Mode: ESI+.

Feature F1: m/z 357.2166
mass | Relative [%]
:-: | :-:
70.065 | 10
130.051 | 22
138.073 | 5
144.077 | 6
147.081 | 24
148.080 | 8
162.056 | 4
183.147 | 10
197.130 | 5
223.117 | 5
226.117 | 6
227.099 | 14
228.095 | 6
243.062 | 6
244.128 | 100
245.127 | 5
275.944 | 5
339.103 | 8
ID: Ion C16H29N4O5+, likely [M+H]+ of C16H28N4O5; structure open. Observed at 1.8 min.
Chance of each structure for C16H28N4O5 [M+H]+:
  Ile-Pro-Gln, CCC(C)C(N)C(=O)N1CCCC1C(=O)NC(CCC(N)=O)C(=O)O (0.12)
  Leu-Pro-Gln, CC(C)CC(N)C(=O)N1CCCC1C(=O)NC(CCC(N)=O)C(=O)O (0.08)
  something else (0.80)
Peak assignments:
  70.065 C4H8N+
  130.051 C5H8NO3+
  144.077 C5H10N3O2+
  147.081 C10H11O+
  162.056 C9H8NO2+
  183.147 C10H19N2O+
  197.130 C10H17N2O2+
  223.117 C10H15N4O2+
  226.117 C10H16N3O3+
  228.095 C9H14N3O4+
  244.128 C10H18N3O4+
  245.127 C14H17N2O2+

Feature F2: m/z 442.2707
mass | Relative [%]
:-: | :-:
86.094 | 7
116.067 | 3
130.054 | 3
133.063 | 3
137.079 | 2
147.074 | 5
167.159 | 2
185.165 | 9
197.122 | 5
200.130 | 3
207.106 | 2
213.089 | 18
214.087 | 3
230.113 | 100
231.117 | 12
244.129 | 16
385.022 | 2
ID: Ion C20H36N5O6+, likely [M+H]+ of C20H35N5O6; structure open. Observed at 1.8 min.
Chance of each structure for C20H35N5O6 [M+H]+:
  CCC(C)C(N)C(=O)NC(C(=O)N1CCCC1C(=O)NC(CC(N)=O)C(=O)O)C(C)C (in silico) (0.08)
  CC(C)CC(N)C(=O)NC(C(=O)N1CCCC1C(=O)NC(CC(N)=O)C(=O)O)C(C)C (in silico) (0.04)
  something else (0.88)
Peak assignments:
  185.165 C10H21N2O+
  197.122 C5H17N4O4+
  230.113 C9H16N3O4+
  244.129 C10H18N3O4+

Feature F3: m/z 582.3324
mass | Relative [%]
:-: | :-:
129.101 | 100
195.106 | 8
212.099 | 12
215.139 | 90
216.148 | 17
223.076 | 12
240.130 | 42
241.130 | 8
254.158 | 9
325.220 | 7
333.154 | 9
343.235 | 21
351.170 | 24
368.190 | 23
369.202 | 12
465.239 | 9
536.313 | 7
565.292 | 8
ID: Ion C26H44N7O8+, likely [M+H]+ of C26H43N7O8; structure open. Class: Polypeptides. Observed at 1.9 min.
Chance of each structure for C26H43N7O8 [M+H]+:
  CC(C)C(NC(=O)C1CCCN1C(=O)C(CCCCN)NC(=O)C(CCC(N)=O)NC(=O)C1CCC(=O)N1)C(=O)O (in silico) (0.17)
  something else (0.83)
Peak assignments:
  215.139 C10H19N2O3+
  216.148 C13H18N3+
  240.130 C6H18N5O5+
  351.170 C16H23N4O5+
  465.239 C22H33N4O7+
  565.292 C26H41N6O8+ (loss of NH3)

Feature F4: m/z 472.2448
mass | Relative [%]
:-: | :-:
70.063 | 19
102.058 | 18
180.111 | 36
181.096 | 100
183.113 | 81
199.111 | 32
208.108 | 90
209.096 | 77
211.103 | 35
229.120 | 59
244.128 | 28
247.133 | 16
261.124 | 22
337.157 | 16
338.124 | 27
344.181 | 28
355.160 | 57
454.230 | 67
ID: Ion C20H34N5O8+, likely [M+H]+ of C20H33N5O8; structure open. Observed at 1.9 min.
Chance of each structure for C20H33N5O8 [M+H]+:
  CC(C)C(NC(=O)C(CCC(=O)O)NC(=O)C1CCCN1C(=O)C(N)CCC(N)=O)C(=O)O (in silico) (0.12)
  something else (0.88)
Peak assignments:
  70.063 C4H8N+
  181.096 C9H13N2O2+
  183.113 C9H15N2O2+
  199.111 C14H15O+
  208.108 C10H14N3O2+
  209.096 C15H13O+
  211.103 C5H15N4O5+
  247.133 C15H19O3+
  261.124 C14H17N2O3+
  337.157 C13H25N2O8+
  338.124 C16H20NO7+
  355.160 C15H23N4O6+
  454.230 C20H32N5O7+ (loss of H2O)

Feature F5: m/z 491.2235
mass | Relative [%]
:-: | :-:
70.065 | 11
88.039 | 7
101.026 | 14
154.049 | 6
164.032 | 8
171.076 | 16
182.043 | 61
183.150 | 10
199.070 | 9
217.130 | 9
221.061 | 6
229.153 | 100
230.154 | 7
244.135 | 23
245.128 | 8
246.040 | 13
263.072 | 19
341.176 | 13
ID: Ion C20H35N4O8S+, likely [M+H]+ of C20H34N4O8S; structure open. Class: Polypeptides. Observed at 2.0 min.
Peak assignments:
  70.065 C4H8N+
  88.039 C3H6NO2+
  171.076 C7H11N2O3+
  183.150 C10H19N2O+
  199.070 C8H11N2O4+
  217.130 C8H17N4O3+
  229.153 C11H21N2O3+
  245.128 C14H17N2O2+

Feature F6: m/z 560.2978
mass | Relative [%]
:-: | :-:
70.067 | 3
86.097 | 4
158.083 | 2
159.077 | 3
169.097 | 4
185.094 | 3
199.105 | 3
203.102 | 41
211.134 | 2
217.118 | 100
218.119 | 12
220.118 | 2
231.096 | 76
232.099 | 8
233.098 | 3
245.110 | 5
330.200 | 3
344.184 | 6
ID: Ion C24H42N5O10+, likely [M+H]+ of C24H41N5O10; structure open. Class: Polypeptides. Observed at 2.2 min.
Chance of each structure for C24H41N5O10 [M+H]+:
  CCC(C)C(NC(=O)C(CCC(=O)O)NC(=O)C(N)C(C)O)C(=O)N1CCCC1C(=O)NC(C(=O)O)C(C)O (in silico) (0.12)
  CC(C)CC(NC(=O)C(CCC(=O)O)NC(=O)C(N)C(C)O)C(=O)N1CCCC1C(=O)NC(C(=O)O)C(C)O (in silico) (0.07)
  something else (0.81)
Peak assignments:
  169.097 C8H13N2O2+
  203.102 C8H15N2O4+
  217.118 C9H17N2O4+
  344.184 C15H26N3O6+

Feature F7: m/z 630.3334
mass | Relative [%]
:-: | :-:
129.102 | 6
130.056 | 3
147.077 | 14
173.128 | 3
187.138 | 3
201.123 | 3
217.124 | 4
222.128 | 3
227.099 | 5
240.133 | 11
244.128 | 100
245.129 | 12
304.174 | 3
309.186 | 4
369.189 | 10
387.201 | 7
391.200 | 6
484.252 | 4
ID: Ion C30H44N7O8+, likely [M+H]+ of C30H43N7O8; structure open. Class: Polypeptides. Observed at 2.3 min.
Chance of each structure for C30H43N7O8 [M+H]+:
  NCCCCC(NC(=O)C1CCC(=O)N1)C(=O)NC(Cc1ccccc1)C(=O)N1CCCC1C(=O)NC(CCC(N)=O)C(=O)O (in silico) (0.23)
  something else (0.77)
Peak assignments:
  129.102 C6H13N2O+
  147.077 C5H11N2O3+
  217.124 C14H17O2+
  227.099 C5H15N4O6+

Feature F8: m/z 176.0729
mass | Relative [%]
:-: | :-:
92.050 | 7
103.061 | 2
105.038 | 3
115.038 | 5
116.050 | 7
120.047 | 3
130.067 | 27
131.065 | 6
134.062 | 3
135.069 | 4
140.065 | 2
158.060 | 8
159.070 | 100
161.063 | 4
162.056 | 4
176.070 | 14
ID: Ion C10H10NO2+, likely [M+H]+ of C10H9NO2; structure open. Observed at 2.3 min.
Chance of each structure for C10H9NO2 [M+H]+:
  Cc1cc(O)c2ccccc2[n+]1[O-] (in silico) (0.17)
  something else (0.83)
Peak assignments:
  92.050 C6H6N+ (loss of C4H4O2)
  116.050 C8H6N+ (loss of C2H4O2)
  130.067 C9H8N+ (loss of CH2O2)
  158.060 C10H8NO+ (loss of H2O)
  162.056 C9H8NO2+ (loss of CH2)
  176.070 C10H10NO2+ (precursor)

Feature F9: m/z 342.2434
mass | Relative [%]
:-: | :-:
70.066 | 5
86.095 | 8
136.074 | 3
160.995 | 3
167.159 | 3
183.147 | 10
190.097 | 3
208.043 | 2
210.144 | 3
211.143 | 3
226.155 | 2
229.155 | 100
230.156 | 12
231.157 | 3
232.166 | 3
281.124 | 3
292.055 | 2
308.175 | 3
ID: [M+H]+ of C17H31N3O4: diprotin A, CCC(C)C(N)C(=O)N1CCCC1C(=O)NC(C(=O)O)C(C)CC, or an isomer much like it. Class: Carboxylic acids and derivatives. Observed at 2.4 min.
Chance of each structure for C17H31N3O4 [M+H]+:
  diprotin A, CCC(C)C(N)C(=O)N1CCCC1C(=O)NC(C(=O)O)C(C)CC (0.19)
  Leu-Pro-Ile, CCC(C)C(NC(=O)C1CCCN1C(=O)C(N)CC(C)C)C(=O)O (0.07)
  Ile-Pro-Leu, CCC(C)C(N)C(=O)N1CCCC1C(=O)NC(CC(C)C)C(=O)O (0.06)
  Leu-Pro-Leu, CC(C)CC(N)C(=O)N1CCCC1C(=O)NC(CC(C)C)C(=O)O (0.05)
  something else (0.63)
Peak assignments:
  70.066 C4H8N+
  86.095 C5H12N+
  183.147 C10H19N2O+
  229.155 C11H21N2O3+

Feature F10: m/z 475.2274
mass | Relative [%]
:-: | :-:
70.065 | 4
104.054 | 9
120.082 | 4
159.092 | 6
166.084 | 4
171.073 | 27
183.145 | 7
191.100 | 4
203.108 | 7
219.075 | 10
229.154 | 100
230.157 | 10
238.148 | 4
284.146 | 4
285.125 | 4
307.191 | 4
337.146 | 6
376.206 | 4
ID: Ion C20H35N4O7S+, likely [M+H]+ of C20H34N4O7S; structure open. Observed at 2.5 min.
Chance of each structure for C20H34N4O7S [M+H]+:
  CCC(C)C(NC(=O)C1CCCN1C(=O)C(CCSC)NC(=O)C(N)CC(=O)O)C(=O)O (in silico) (0.09)
  CSCCC(NC(=O)C(N)CC(=O)O)C(=O)N1CCCC1C(=O)NC(CC(C)C)C(=O)O (in silico) (0.03)
  something else (0.88)
Peak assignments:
  104.054 C4H10NS+
  120.082 C8H10N+
  159.092 C10H11N2+
  219.075 C11H11N2O3+
  229.154 C11H21N2O3+

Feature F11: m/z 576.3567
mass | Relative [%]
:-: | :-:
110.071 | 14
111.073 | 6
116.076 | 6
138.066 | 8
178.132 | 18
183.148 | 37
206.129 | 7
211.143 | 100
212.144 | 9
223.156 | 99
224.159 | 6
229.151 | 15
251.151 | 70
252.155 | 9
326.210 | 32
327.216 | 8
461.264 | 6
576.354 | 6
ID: Ion C28H46N7O6+, likely [M+H]+ of C28H45N7O6; structure open. Class: Polypeptides. Observed at 2.6 min.
Chance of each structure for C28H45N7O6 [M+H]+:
  CC(C)CC(NC(=O)C1CCCN1C(=O)C(CC(C)C)NC(=O)C(N)Cc1cnc[nH]1)C(=O)N1CCCC1C(=O)O (0.13)
  CCC(C)C(NC(=O)C1CCCN1C(=O)C(NC(=O)C(N)Cc1cnc[nH]1)C(C)CC)C(=O)N1CCCC1C(=O)O (in silico) (0.04)
  CCC(C)C(NC(=O)C(N)Cc1cnc[nH]1)C(=O)N1CCCC1C(=O)NC(CC(C)C)C(=O)N1CCCC1C(=O)O (in silico) (0.03)
  something else (0.80)
Peak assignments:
  110.071 C5H8N3+
  138.066 C6H8N3O+
  183.148 C10H19N2O+
  206.129 C11H16N3O+
  211.143 C11H19N2O2+
  576.354 C28H46N7O6+ (precursor)

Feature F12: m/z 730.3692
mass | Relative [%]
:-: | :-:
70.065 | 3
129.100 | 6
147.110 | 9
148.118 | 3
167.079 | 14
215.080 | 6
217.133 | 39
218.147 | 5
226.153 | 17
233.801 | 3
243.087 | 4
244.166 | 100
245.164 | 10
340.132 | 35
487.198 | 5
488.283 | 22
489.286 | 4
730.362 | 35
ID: Ion C35H52N7O8S+, likely [M+H]+ of C35H51N7O8S; structure open. Class: Polypeptides. Observed at 2.6 min.
Chance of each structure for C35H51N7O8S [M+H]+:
  CSCCC(NC(=O)C1CCC(=O)N1)C(=O)N1CCCC1C(=O)NC(Cc1ccccc1)C(=O)N1CCCC1C(=O)NC(CCCCN)C(=O)O (in silico) (0.22)
  something else (0.78)
Peak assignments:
  217.133 C13H17N2O+
  244.166 C11H22N3O3+
  245.164 C15H21N2O+
  730.362 C35H52N7O8S+ (precursor)

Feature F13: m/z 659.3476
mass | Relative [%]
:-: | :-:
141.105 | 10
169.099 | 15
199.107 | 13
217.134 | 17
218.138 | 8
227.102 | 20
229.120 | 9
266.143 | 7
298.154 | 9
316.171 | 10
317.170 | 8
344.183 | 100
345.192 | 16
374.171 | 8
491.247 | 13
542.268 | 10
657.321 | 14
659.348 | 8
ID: Ion C32H47N6O9+, likely [M+H]+ of C32H46N6O9; structure open. Class: Carboxylic acids and derivatives. Observed at 2.6 min.
Chance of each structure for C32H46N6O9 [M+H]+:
  CC(N)C(=O)N1CCCC1C(=O)NC(Cc1ccccc1)C(=O)N1CCCC1C(=O)NC(CCC(=O)O)C(=O)NC(C(=O)O)C(C)C (in silico) (0.22)
  something else (0.78)
Peak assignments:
  169.099 C13H13+
  199.107 C9H15N2O3+
  217.134 C13H17N2O+
  266.143 C8H20N5O5+

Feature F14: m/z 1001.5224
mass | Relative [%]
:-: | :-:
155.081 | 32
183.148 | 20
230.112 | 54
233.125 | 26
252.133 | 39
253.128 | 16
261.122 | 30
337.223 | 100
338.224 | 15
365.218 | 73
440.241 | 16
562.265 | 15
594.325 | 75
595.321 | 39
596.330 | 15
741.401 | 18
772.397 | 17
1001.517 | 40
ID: Ion C50H69N10O12+, likely [M+H]+ of C50H68N10O12; structure open. Observed at 2.9 min.
Chance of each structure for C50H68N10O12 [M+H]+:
  CCC(C)C(NC(=O)C1CCCN1C(=O)CNC(=O)C1CCCN1C(=O)C(Cc1ccccc1)NC(=O)C1CCCN1C(=O)C(N)Cc1ccc(O)cc1)C(=O)N1CCCC1C(=O)NC(CC(N)=O)C(=O)O (0.48)
  something else (0.52)
Peak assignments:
  155.081 C7H11N2O2+
  183.148 C10H19N2O+
  1001.517 C50H69N10O12+ (precursor)

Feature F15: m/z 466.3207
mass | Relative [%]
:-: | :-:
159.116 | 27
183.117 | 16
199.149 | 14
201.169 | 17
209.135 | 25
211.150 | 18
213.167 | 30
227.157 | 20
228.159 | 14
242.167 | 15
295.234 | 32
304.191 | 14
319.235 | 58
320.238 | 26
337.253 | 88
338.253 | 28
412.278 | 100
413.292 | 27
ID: [M+H]+ of C26H43NO6: glycocholic acid, CC(CCC(=O)NCC(=O)O)C1CCC2C3C(O)CC4CC(O)CCC4(C)C3CC(O)C12C, or an isomer much like it. Class: Steroids and steroid derivatives. Observed at 3.6 min.
Chance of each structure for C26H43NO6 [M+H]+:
  glycocholic acid, CC(CCC(=O)NCC(=O)O)C1CCC2C3C(O)CC4CC(O)CCC4(C)C3CC(O)C12C (0.48)
  CC(CCC(=O)NCC(=O)O)C1CCC2C3(O)CCC4CC(O)CCC4(C)C3CC(O)C12C (0.09)
  CC(CCC(=O)NCC(=O)O)C1CCC2C3CC(O)C4CC(O)CCC4(C)C3CC(O)C12C (0.04)
  something else (0.39)
Peak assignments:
  159.116 C12H15+
  183.117 C14H15+
  199.149 C15H19+
  211.150 C16H19+
  228.159 C12H22NO3+
  304.191 C18H26NO3+
  337.253 C24H33O+
  338.253 C16H36NO6+
  413.292 C23H41O6+ (loss of C3H3N)

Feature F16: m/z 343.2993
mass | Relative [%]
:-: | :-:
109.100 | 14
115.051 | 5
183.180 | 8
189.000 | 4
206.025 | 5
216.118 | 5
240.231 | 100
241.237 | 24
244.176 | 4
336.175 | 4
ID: Composition C19H39N2O3+; not identified further. Class: Carboxylic acids and derivatives. Observed at 3.9 min.
Peak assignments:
  109.100 C8H13+
  115.051 C4H7N2O2+
  240.231 C15H30NO+

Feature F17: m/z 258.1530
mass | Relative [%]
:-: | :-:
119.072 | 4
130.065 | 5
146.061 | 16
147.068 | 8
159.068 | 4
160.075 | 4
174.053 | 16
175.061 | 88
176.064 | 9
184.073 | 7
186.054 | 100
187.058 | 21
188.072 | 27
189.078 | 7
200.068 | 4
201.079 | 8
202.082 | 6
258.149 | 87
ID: Ion C16H20NO2+, likely [M+H]+ of C16H19NO2; structure open. Class: Quinolines and derivatives. Observed at 4.4 min.
Chance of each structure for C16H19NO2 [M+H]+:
  CCCCCC=Cc1[nH]c2ccccc2c(=O)c1O (in silico) (0.11)
  3-[(E)-hept-2-enyl]-1-hydroxyquinolin-4-one, CCCCC=CCc1cn(O)c2ccccc2c1=O (0.10)
  something else (0.79)
Peak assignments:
  130.065 C9H8N+
  146.061 C9H8NO+
  160.075 C10H10NO+ (loss of C6H10O)
  186.054 C11H8NO2+ (loss of C5H12)
  188.072 C11H10NO2+ (loss of C5H10)
  200.068 C12H10NO2+ (loss of C4H10)

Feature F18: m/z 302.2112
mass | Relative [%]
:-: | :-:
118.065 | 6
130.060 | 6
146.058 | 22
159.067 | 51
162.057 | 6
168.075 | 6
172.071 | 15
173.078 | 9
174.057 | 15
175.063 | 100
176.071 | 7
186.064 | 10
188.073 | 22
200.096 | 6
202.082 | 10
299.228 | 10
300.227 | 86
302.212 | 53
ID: Ion C19H28NO2+, likely [M+H]+ of C19H27NO2; structure open. Class: Quinolines and derivatives. Observed at 4.8 min.
Peak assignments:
  118.065 C8H8N+
  146.058 C9H8NO+
  162.057 C9H8NO2+
  176.071 C10H10NO2+
  188.073 C11H10NO2+
  302.212 C19H28NO2+ (precursor)

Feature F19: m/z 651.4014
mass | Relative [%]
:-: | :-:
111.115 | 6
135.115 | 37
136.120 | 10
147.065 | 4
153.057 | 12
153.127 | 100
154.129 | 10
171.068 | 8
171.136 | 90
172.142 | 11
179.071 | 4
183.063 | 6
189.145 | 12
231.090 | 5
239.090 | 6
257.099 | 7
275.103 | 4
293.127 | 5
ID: Composition C32H59O13+; not identified further. Class: Fatty Acyls. Observed at 4.8 min.
Peak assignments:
  111.115 C8H15+
  135.115 C10H15+
  147.065 C6H11O4+
  153.127 C10H17O+
  239.090 C12H15O5+
  257.099 C12H17O6+

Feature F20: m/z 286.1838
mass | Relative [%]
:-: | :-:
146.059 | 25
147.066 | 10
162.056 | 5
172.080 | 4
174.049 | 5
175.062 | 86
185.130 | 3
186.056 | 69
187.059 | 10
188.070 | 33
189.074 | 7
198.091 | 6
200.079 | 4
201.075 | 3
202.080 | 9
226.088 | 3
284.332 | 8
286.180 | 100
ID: Ion C18H24NO2+, likely [M+H]+ of C18H23NO2; structure open. Class: Quinolines and derivatives. Observed at 5.2 min.
Chance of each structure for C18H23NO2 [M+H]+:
  1-hydroxy-2-(non-1-en-1-yl)quinolin-4-one, CCCCCCCC=Cc1cc(=O)c2ccccc2n1O (0.25)
  CCCCCCCC=Cc1[nH]c2ccccc2c(=O)c1O (in silico) (0.09)
  something else (0.66)
Peak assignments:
  146.059 C9H8NO+
  162.056 C9H8NO2+
  186.056 C11H8NO2+
  188.070 C11H10NO2+ (loss of C7H14)
  198.091 C13H12NO+ (loss of C5H12O)
  286.180 C18H24NO2+ (precursor)

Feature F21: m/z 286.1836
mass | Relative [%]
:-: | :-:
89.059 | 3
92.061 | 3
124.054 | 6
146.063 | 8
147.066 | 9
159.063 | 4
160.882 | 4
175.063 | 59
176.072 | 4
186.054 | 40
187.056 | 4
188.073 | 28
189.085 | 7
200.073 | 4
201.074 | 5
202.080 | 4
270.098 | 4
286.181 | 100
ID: Ion C18H24NO2+, likely [M+H]+ of C18H23NO2; structure open. Class: Quinolines and derivatives. Observed at 6.1 min.
Chance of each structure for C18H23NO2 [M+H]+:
  1-hydroxy-2-(non-1-en-1-yl)quinolin-4-one, CCCCCCCC=Cc1cc(=O)c2ccccc2n1O (0.25)
  CCCCCCCC=Cc1[nH]c2ccccc2c(=O)c1O (in silico) (0.09)
  something else (0.66)
Peak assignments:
  176.072 C10H10NO2+
  186.054 C11H8NO2+
  188.073 C11H10NO2+ (loss of C7H14)
  200.073 C12H10NO2+ (loss of C6H14)
  286.181 C18H24NO2+ (precursor)

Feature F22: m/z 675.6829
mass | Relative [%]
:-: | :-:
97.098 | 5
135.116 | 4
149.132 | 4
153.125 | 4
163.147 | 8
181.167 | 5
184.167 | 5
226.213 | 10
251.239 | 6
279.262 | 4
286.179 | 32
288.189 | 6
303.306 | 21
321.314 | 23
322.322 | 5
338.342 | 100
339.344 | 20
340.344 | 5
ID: Composition C44H87N2O2+; not identified further. Observed at 7.2 min.
Peak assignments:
  135.116 C10H15+
  163.147 C12H19+
  184.167 C11H22NO+
  251.239 C17H31O+
  303.306 C22H39+
  321.314 C22H41O+
  338.342 C22H44NO+

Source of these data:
Organism or sample type: Pseudomonas aeruginosa
Mass spectrometer: microTOF LC
Study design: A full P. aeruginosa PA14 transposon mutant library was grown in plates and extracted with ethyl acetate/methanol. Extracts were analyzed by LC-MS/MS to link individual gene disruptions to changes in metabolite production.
Strain: PA14
Genotype: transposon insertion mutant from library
Extract: ethyl acetate/methanol
Dataset: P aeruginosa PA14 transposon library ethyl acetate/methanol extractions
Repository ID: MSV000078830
